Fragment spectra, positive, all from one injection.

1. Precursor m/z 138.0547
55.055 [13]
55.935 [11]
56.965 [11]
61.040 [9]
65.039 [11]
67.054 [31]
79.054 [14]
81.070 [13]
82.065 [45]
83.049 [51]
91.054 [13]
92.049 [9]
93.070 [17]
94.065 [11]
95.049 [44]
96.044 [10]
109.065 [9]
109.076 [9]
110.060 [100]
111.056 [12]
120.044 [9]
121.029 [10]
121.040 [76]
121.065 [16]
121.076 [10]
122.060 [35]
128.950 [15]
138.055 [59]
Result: Composition C7H8NO2+; not identified further. Confidence 0.98. It comes off at 6 s.

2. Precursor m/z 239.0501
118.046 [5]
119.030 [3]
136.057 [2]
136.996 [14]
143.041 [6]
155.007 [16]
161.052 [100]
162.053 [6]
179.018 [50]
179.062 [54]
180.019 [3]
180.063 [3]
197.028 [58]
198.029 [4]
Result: No confident match or formula. It comes off at 13 s.

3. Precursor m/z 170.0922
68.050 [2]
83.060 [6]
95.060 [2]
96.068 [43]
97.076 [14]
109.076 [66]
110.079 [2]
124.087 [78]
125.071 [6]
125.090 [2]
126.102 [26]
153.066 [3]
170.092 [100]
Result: 3-methylhistidine, C7H11N3O2, [M+H]+, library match (level 2). SMILES Cn1cncc1CC(N)C(=O)O Ambiguous: 1-Methyl-L-histidine (Cn1cnc(CC(N)C(=O)O)c1) fits too. Compound class: Organic acids and derivatives / Carboxylic acids and derivatives. It comes off at 14 s.

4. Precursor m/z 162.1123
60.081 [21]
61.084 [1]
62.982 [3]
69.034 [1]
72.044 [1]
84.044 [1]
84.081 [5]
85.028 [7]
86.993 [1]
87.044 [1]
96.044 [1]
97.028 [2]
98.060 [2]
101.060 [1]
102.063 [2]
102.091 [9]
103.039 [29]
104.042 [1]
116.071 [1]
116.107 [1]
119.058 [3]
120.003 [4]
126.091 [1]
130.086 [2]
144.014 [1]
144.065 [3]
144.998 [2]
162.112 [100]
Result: Composition C7H16NO3+; not identified further. Confidence 1.00. It comes off at 16 s.

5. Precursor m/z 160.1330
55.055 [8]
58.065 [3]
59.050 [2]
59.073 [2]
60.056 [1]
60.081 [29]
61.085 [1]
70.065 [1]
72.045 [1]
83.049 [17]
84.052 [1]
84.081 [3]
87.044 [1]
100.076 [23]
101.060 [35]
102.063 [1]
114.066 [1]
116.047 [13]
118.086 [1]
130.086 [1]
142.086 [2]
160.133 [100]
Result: Composition C8H18NO2+; not identified further. Confidence 1.00. It comes off at 16 s.

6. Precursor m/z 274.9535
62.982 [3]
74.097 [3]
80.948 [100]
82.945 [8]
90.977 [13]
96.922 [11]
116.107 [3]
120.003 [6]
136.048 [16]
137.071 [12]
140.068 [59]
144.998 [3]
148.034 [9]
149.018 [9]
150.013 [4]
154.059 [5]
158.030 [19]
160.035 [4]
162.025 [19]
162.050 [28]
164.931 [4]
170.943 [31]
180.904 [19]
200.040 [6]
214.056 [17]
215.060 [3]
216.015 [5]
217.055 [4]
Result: No confident match or formula. It comes off at 17 s.

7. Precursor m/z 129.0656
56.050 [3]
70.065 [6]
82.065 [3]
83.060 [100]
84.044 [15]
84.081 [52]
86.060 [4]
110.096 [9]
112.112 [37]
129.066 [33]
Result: Composition C5H9N2O2+; not identified further. Likely class: Carboxylic acids and derivatives. Confidence 1.00. It comes off at 20 s.
Candidates, with the chance of each: 0.30 Glutamine, NC(=O)CCC(N)C(=O)O as [M+H-H2O]+ | 0.17 2-Amino-4-cyanobutanoic acid, N#CCCC(N)C(=O)O as [M+H]+ | 0.06 5-amino-3,4-dihydro-2H-pyrrole-2-carboxylic acid, NC1=NC(C(=O)O)CC1 as [M+H]+ | 0.47 not listed

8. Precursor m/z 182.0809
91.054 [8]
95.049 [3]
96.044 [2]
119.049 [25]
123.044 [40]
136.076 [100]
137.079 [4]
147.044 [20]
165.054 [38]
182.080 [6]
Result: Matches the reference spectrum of Tyrosine. Formula C9H11NO3, ion [M+H]+, structure NC(Cc1ccc(O)cc1)C(=O)O. Belongs to Carboxylic acids and derivatives. It comes off at 20 s.

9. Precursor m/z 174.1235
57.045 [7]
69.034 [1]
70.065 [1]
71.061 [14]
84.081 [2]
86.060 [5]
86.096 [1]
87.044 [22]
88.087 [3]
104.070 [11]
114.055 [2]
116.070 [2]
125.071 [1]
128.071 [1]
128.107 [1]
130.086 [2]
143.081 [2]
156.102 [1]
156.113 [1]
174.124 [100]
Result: Ion C7H16N3O2+, likely [M+H]+ of C7H15N3O2; structure open. Likely class: Carboxylic acids and derivatives. Confidence 0.98. It comes off at 21 s.
Candidates for C7H15N3O2 [M+H]+, with the chance of each: 0.21 CN=C(NC)NCCCC(=O)O (in silico) | 0.79 not listed

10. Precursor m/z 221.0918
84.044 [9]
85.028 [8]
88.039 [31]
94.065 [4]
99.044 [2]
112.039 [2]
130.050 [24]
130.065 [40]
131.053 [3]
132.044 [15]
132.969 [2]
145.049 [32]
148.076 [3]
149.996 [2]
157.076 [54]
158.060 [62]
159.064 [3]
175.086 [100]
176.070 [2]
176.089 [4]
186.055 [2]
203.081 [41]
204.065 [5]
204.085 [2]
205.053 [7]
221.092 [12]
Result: Ion C11H13N2O3+, likely [M+H]+ of C11H12N2O3; structure open. Confidence 0.99. It comes off at 24 s.
Candidates for C11H12N2O3 [M+H]+, with the chance of each: 0.33 Oxindolylalanine, NC(CC1C(=O)Nc2ccccc21)C(=O)O | 0.12 O=C(O)C1CC2(O)c3ccccc3NC2N1 | 0.05 O=CC1CC2(O)c3ccccc3NC2(O)N1 | 0.50 not listed

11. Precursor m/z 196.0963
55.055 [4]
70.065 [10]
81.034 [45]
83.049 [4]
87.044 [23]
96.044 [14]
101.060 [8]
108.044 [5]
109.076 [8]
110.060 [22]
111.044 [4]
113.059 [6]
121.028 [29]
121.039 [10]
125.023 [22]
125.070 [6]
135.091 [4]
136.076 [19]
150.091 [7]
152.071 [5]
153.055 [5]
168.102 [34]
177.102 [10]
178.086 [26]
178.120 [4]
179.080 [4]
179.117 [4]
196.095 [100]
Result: No confident match or formula. It comes off at 24 s.

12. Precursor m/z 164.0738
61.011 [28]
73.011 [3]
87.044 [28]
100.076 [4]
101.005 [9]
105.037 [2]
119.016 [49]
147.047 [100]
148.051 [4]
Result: Composition C6H14NO2S+; not identified further. Likely class: Carboxylic acids and derivatives. Confidence 1.00. It comes off at 25 s.

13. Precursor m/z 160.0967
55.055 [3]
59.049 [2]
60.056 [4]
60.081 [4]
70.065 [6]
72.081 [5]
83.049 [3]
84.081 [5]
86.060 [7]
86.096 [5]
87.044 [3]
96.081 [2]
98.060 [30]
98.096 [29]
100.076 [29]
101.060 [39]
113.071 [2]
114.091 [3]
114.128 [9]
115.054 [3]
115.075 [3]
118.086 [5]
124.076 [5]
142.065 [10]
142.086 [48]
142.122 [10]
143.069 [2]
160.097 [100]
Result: Ion C7H14NO3+, likely [M+H]+ of C7H13NO3; structure open. Confidence 0.80. It comes off at 25 s.

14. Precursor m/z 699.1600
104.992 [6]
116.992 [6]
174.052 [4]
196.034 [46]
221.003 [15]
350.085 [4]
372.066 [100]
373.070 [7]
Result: Unknown. It comes off at 28 s.

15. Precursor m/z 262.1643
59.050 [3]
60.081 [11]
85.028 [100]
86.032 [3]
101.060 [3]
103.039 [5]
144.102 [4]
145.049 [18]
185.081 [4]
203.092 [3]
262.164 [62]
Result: Level 3: CAR 5:0;O | C12H23NO5 | [M+H]+. It comes off at 28 s.

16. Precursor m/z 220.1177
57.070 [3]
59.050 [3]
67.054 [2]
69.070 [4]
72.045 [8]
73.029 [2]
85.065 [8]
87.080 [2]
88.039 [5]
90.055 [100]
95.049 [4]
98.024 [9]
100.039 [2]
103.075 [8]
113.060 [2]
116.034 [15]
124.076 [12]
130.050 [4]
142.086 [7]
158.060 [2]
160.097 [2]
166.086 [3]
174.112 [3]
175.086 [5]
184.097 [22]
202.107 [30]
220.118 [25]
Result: Neutral formula C9H17NO5 ([M+H]+); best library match pantothenic acid, SMILES CC(C)(CO)C(O)C(=O)NCCC(=O)O. (Organic oxygen compounds > Organooxygen compounds). It comes off at 29 s.

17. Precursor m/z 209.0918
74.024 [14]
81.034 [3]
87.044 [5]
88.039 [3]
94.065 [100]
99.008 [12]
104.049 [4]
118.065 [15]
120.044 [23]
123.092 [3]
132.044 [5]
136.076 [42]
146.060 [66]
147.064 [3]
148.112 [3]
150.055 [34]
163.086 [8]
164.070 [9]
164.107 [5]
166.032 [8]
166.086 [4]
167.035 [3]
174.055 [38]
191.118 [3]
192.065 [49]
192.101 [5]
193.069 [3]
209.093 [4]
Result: Putatively Kynurenine (C10H12N2O3, [M+H]+): Nc1ccccc1C(=O)CC(N)C(=O)O No standard was run, so an isomer is possible. Compound class: Organic oxygen compounds / Organooxygen compounds. It comes off at 29 s.

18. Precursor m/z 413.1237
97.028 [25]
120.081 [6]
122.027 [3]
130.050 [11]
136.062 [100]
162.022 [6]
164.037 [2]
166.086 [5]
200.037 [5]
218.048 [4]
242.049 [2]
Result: Ion C15H21N6O6S+, likely [M+H]+ of C15H20N6O6S; structure open. Likely class: 5'-deoxyribonucleosides. Confidence 0.99. It comes off at 30 s.
Candidates for C15H20N6O6S [M+H]+, with the chance of each: 0.22 CC(=O)NC(CSCC1OC(n2cnc3c(N)ncnc32)C(O)C1O)C(=O)O (in silico) | 0.78 not listed

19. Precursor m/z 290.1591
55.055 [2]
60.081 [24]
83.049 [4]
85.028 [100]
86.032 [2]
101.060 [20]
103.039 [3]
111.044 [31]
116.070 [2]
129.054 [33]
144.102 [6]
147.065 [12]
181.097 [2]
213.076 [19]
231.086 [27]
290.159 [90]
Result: [M+H]+ of CAR 6:1;O2, C13H23NO6; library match, given at the level the spectrum supports. Belongs to acylcarnitine. It comes off at 30 s.

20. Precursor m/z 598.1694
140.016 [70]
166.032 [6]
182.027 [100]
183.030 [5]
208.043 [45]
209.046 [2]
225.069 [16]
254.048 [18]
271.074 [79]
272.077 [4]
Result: Unassigned. It comes off at 30 s.

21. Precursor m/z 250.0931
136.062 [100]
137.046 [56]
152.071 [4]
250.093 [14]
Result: Ion C10H12N5O3+, likely [M+H]+ of C10H11N5O3; structure open. Confidence 0.87. It comes off at 31 s.
Candidates for C10H11N5O3 [M+H]+, with the chance of each: 0.11 Nc1ncnc2c1ncn2C1OC(CO)C2OC21 | 0.07 Nc1ncnc2c1ncn2C1C=C(O)C(CO)O1 (in silico) | 0.06 Nc1ncnc2c1ncn2C1OC(CO)=CC1O | 0.03 2-(6-aminopurin-9-yl)-5-methylideneoxolane-3,4-diol, C=C1OC(n2cnc3c(N)ncnc32)C(O)C1O | 0.73 not listed

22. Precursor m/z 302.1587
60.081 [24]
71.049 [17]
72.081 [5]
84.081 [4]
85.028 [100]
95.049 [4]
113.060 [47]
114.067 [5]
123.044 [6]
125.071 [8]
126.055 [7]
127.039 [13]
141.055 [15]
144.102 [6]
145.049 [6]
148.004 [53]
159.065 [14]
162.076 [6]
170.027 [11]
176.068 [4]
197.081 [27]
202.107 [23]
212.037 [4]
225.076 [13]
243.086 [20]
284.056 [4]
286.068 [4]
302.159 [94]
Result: Level 3: CAR 7:2;O2 | C14H23NO6 | [M+H]+. The places of the oxygens and of any double bond are not determined. It comes off at 32 s.

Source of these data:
Source: Homo sapiens
MS platform: Q Exactive
Study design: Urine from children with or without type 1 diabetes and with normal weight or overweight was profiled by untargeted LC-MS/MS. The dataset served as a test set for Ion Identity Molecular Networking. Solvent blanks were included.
Run details: material: urine; clinical group: type 1 diabetes, overweight; method: C18 RP-UHPLC, positive mode, Q Exactive
Study: IIN - Seed Urine Data
